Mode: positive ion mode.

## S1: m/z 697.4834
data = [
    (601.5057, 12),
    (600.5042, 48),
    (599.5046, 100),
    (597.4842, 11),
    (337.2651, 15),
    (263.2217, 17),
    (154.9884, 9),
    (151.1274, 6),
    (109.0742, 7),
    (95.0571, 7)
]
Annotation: Likely formula C39H69O8P ([M+H]+, ion C39H70O8P+). Class: Glycerophospholipids. RT = 316 s.
Peaks: 154.9884: C6H4O3P+; 263.2217: C14H31O4+; 599.5046: C39H67O4+ (H3PO4 lost)

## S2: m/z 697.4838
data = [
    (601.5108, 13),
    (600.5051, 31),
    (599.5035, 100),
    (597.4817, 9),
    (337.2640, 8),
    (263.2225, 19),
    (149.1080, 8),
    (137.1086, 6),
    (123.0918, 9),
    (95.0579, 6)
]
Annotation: Likely formula C39H69O8P ([M+H]+, ion C39H70O8P+). RT = 318 s.
Peaks: 263.2225: C14H31O4+; 599.5035: C39H67O4+ (H3PO4 lost)

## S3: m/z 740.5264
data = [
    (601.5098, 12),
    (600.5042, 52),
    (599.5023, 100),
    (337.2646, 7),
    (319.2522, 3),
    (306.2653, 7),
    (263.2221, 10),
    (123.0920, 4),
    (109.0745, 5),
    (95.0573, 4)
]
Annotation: Lipid: PE 36:4 (C41H74NO8P, [M+H]+). Only the total of carbons and double bonds is known. RT = 321 s.
Peaks: 263.2221: C14H31O4+; 306.2653: C16H36NO4+; 599.5023: C39H67O4+

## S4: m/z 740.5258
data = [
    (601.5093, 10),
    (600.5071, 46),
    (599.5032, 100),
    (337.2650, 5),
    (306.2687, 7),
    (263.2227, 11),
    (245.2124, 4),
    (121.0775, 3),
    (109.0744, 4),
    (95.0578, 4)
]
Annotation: Fragments are those of a phosphatidylethanolamine. Mass fits PE 36:4, C41H74NO8P, as [M+H]+. RT = 325 s.
Peaks: 263.2227: C14H31O4+; 599.5032: C39H67O4+

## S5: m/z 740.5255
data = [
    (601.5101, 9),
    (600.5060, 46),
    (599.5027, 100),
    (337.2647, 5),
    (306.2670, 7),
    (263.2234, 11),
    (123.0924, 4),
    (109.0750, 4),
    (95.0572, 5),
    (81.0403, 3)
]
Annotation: PE 36:4, C41H74NO8P, [M+H]+; phosphatidylethanolamine by its class-specific fragments. Sum composition; the individual chains are not resolved. RT = 328 s.
Peaks: 263.2234: C17H29NO+•; 599.5027: C39H67O4+

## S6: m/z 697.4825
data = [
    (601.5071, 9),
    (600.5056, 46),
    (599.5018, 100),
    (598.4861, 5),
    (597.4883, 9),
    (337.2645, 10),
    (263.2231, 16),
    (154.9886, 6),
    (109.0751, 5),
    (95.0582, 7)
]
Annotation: Likely formula C39H69O8P ([M+H]+, ion C39H70O8P+). RT = 335 s.
Peaks: 154.9886: C6H4O3P+; 263.2231: C14H31O4+; 597.4883: C39H65O4+ (H5O4P lost); 599.5018: C39H67O4+ (H3PO4 lost)

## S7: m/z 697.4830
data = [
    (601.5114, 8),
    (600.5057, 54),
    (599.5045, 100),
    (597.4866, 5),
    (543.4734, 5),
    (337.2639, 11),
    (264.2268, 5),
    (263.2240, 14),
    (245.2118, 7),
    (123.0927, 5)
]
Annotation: Likely formula C39H69O8P ([M+H]+, ion C39H70O8P+). RT = 341 s.
Peaks: 245.2118: C14H29O3+; 597.4866: C39H65O4+ (H5O4P lost); 599.5045: C39H67O4+ (H3PO4 lost)

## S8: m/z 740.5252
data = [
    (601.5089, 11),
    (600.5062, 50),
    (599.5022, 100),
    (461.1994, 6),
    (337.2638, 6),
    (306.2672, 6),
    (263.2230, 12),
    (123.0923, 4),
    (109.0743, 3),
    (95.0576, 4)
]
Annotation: Fragments are those of a phosphatidylethanolamine. Mass fits PE 36:4, C41H74NO8P, as [M+H]+. RT = 359 s.
Peaks: 263.2230: C14H31O4+; 599.5022: C39H67O4+

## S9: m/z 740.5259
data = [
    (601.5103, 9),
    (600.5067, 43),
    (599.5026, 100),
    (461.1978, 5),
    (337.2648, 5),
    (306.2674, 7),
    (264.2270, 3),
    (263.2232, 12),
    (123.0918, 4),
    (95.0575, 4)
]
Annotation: Level 3: PE 36:4 | C41H74NO8P | [M+H]+. RT = 360 s.
Peaks: 263.2232: C17H29NO+•; 599.5026: C39H67O4+

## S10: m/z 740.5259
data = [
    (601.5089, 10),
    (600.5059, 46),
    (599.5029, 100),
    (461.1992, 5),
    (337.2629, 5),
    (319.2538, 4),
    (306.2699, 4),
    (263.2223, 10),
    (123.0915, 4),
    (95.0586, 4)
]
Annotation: Fragments are those of a phosphatidylethanolamine. Mass fits PE 36:4, C41H74NO8P, as [M+H]+. RT = 362 s.
Peaks: 263.2223: C14H31O4+; 599.5029: C39H67O4+

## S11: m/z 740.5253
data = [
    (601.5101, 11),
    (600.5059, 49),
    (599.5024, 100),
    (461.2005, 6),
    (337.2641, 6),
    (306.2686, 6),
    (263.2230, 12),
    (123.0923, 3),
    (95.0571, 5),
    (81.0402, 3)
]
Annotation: Fragments are those of a phosphatidylethanolamine. Mass fits PE 36:4, C41H74NO8P, as [M+H]+. RT = 364 s.
Peaks: 263.2230: C14H31O4+; 599.5024: C39H67O4+

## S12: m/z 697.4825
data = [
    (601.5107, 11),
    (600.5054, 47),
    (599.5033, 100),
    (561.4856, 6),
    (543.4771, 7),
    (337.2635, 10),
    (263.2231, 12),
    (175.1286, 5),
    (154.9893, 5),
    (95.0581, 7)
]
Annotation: Likely formula C39H69O8P ([M+H]+, ion C39H70O8P+). RT = 364 s.
Peaks: 154.9893: C6H4O3P+; 263.2231: C14H31O4+; 543.4771: C36H63O3+; 561.4856: C36H65O4+; 599.5033: C39H67O4+ (H3PO4 lost)

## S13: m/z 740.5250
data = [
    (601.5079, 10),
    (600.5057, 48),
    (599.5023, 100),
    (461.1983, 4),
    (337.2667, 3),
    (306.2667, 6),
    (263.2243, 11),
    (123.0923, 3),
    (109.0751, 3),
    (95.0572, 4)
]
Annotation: phosphatidylethanolamine; PE 36:4; C41H74NO8P; [M+H]+. Only the total of carbons and double bonds is known. RT = 366 s.
Peaks: 263.2243: C17H29NO+•; 599.5023: C39H67O4+

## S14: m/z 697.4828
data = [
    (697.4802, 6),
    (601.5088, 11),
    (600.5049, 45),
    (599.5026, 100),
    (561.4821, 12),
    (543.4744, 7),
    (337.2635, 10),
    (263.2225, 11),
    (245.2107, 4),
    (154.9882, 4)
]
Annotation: Likely formula C39H69O8P ([M+H]+, ion C39H70O8P+). Class: Glycerophospholipids. RT = 368 s.
Peaks: 245.2107: C14H29O3+; 263.2225: C14H31O4+; 543.4744: C36H63O3+; 599.5026: C39H67O4+ (H3PO4 lost); 697.4802: C39H70O8P+ (precursor)

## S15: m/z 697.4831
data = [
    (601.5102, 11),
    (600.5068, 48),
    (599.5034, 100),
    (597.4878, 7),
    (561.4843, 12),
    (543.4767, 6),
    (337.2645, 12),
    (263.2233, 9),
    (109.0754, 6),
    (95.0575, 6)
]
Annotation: Likely formula C39H69O8P ([M+H]+, ion C39H70O8P+). RT = 369 s.
Peaks: 543.4767: C36H63O3+; 597.4878: C39H65O4+ (H5O4P lost); 599.5034: C39H67O4+ (H3PO4 lost)

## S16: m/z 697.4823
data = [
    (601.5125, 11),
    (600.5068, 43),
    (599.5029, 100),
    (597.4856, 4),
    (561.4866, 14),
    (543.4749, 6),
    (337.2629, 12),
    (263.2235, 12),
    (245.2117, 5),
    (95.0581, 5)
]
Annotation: Likely formula C39H69O8P ([M+H]+, ion C39H70O8P+). Class: Glycerophospholipids. RT = 371 s.
Peaks: 245.2117: C14H29O3+; 543.4749: C36H63O3+; 561.4866: C36H65O4+; 597.4856: C39H65O4+ (H5O4P lost); 599.5029: C39H67O4+ (H3PO4 lost)

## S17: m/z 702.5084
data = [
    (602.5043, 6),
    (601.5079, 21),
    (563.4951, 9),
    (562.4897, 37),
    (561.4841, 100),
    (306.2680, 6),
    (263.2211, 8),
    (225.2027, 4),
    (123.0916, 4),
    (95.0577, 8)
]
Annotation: Fragments are those of a phosphatidylethanolamine. Mass fits PE 33:2, C38H72NO8P, as [M+H]+. RT = 373 s.
Peaks: 263.2211: C14H31O4+; 601.5079: C38H67NO4+•

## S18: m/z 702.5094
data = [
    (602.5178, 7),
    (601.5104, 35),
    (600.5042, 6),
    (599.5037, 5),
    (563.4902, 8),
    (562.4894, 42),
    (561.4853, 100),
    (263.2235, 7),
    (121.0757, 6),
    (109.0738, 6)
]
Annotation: PE 33:2, C38H72NO8P, [M+H]+; phosphatidylethanolamine by its class-specific fragments. RT = 374 s.
Peaks: 561.4853: C36H65O4+

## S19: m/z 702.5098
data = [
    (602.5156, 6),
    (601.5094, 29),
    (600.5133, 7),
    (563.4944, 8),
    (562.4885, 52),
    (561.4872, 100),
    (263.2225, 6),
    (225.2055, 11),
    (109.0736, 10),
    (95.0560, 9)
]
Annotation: Fragments are those of a phosphatidylethanolamine. Mass fits PE 33:2, C38H72NO8P, as [M+H]+. Sum composition; the individual chains are not resolved. RT = 377 s.
Peaks: 263.2225: C14H31O4+; 561.4872: C36H65O4+; 600.5133: C35H71NO4P+; 601.5094: C38H67NO4+•

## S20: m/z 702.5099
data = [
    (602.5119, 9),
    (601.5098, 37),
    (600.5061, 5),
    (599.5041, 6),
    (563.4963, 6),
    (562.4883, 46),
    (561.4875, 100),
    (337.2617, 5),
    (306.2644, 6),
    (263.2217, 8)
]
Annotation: [M+H]+ of PE 33:2, C38H72NO8P (rule-based lipid annotation). RT = 379 s.
Peaks: 263.2217: C14H31O4+; 306.2644: C16H36NO4+; 561.4875: C36H65O4+

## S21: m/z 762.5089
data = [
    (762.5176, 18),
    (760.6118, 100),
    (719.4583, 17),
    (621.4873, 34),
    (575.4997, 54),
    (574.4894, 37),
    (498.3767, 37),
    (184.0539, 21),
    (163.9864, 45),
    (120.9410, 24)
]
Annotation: phosphatidylethanolamine; PE 38:7; C43H72NO8P; [M+H]+. Sum composition; the individual chains are not resolved. RT = 379 s.
Peaks: 621.4873: C41H65O4+

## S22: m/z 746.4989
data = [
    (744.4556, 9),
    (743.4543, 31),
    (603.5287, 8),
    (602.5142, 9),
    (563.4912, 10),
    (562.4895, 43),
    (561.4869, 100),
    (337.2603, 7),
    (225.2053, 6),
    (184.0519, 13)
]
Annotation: Level 3: PS 33:2 | C39H72NO10P | [M+H]+. RT = 392 s.
Peaks: 561.4869: C36H65O4+; 602.5142: C38H68NO4+

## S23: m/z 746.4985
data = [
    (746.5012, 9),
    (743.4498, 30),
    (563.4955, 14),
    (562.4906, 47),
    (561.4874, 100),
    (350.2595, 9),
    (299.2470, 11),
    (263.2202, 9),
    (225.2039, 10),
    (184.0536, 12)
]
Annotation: phosphatidylserine; PS 33:2; C39H72NO10P; [M+H]+. RT = 393 s.
Peaks: 263.2202: C14H31O4+; 561.4874: C36H65O4+; 746.5012: C39H73NO10P+ (precursor)

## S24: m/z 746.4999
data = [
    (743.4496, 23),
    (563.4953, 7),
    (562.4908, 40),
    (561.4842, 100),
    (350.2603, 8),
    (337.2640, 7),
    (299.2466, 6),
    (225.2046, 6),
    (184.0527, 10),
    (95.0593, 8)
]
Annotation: PS 33:2, C39H72NO10P, [M+H]+; phosphatidylserine by its class-specific fragments. RT = 395 s

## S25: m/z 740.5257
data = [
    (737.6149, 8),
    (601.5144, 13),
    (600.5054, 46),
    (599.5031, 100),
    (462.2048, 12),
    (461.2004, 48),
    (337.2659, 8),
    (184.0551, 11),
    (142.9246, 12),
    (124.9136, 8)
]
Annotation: Level 3: PE 36:4 | C41H74NO8P | [M+H]+. Sum composition; the individual chains are not resolved. RT = 396 s.
Peaks: 599.5031: C39H67O4+

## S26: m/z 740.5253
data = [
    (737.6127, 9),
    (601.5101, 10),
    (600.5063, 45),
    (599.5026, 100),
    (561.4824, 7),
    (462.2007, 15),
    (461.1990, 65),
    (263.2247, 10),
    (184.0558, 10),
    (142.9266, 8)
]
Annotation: Lipid: PE 36:4 (C41H74NO8P, [M+H]+). RT = 398 s.
Peaks: 263.2247: C17H29NO+•; 599.5026: C39H67O4+

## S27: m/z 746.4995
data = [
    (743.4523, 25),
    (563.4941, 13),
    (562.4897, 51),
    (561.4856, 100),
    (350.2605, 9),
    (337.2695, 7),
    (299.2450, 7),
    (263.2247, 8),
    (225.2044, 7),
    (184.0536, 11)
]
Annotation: PS 33:2, C39H72NO10P, [M+H]+; phosphatidylserine by its class-specific fragments. Sum composition; the individual chains are not resolved. RT = 398 s.
Peaks: 561.4856: C36H65O4+

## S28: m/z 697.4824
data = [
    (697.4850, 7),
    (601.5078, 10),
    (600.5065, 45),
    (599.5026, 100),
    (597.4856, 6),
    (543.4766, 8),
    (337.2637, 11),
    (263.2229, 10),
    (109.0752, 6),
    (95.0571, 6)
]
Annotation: Likely formula C39H69O8P ([M+H]+, ion C39H70O8P+). RT = 400 s.
Peaks: 263.2229: C14H31O4+; 543.4766: C36H63O3+; 597.4856: C39H65O4+ (H5O4P lost); 599.5026: C39H67O4+ (H3PO4 lost); 697.4850: C39H70O8P+ (precursor)

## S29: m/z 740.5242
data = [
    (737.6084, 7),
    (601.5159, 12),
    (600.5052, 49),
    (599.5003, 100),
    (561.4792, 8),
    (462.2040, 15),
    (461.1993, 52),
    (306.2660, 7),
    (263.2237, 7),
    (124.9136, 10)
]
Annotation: PE 36:4, C41H74NO8P, [M+H]+; phosphatidylethanolamine by its class-specific fragments. Sum composition; the individual chains are not resolved. RT = 400 s.
Peaks: 599.5003: C39H67O4+; 601.5159: C39H69O4+

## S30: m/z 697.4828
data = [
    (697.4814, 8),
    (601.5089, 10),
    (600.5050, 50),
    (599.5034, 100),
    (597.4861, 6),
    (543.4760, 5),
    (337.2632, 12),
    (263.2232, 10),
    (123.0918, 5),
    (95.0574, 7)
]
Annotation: Likely formula C39H69O8P ([M+H]+, ion C39H70O8P+). Class: Glycerophospholipids. RT = 401 s.
Peaks: 543.4760: C36H63O3+; 597.4861: C39H65O4+ (H5O4P lost); 599.5034: C39H67O4+ (H3PO4 lost); 697.4814: C39H70O8P+ (precursor)

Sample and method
Instrument: impact HD
Run details: run type: pooled QC
Data set: Mount Pisgah Mushrooms 2019 Samples
Keywords: Mushrooms, Mount Pisgah
Accession: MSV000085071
